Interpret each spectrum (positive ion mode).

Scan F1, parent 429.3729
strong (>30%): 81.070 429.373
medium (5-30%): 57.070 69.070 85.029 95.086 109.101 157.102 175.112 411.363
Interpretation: Composition C29H49O2+; not identified further. Class: Steroids and steroid derivatives. Confidence 1.00. It comes off at 483 s.
Peak formulas, by exact mass: 57.070 = C4H9+ | 69.070 = C5H9+ | 81.070 = C6H9+ | 85.029 = C4H5O2+ | 95.086 = C7H11+ | 109.101 = C8H13+ | 157.102 = C12H13+ | 175.112 = C12H15O+ | 411.363 = C29H47O+ (H2O lost) | 429.373 = C29H49O2+ precursor

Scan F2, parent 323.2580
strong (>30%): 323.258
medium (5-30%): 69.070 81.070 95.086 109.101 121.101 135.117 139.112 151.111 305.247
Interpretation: Composition C20H35O3+; not identified further. Class: Hydroxy acids and derivatives. Confidence 1.00. It comes off at 480 s.
Peak formulas, by exact mass: 69.070 = C5H9+ | 81.070 = C6H9+ | 95.086 = C7H11+ | 109.101 = C8H13+ | 121.101 = C9H13+ | 135.117 = C10H15+ (C10H20O3 lost) | 139.112 = C9H15O+ (C11H20O2 lost) | 151.111 = C10H15O+ (C10H20O2 lost) | 305.247 = C20H33O2+ (H2O lost) | 323.258 = C20H35O3+ precursor

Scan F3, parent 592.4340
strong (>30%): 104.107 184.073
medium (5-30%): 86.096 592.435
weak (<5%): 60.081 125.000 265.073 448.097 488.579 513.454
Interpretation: [M+H]+ of LPC 23:1, C31H62NO7P (rule-based lipid annotation). It comes off at 482 s.
Peak formulas, by exact mass: 86.096 = C5H12N+ | 104.107 = C5H14NO+ | 184.073 = C5H15NO4P+ | 592.435 = C31H63NO7P+ precursor

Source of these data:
Sample origin: Mus musculus
Acquired on: Q Exactive
Method: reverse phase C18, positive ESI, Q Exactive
Extract: methanol-water (1:1)
Study: ABX 3D Mouse Plates 1-16
Tags: 3DMouse
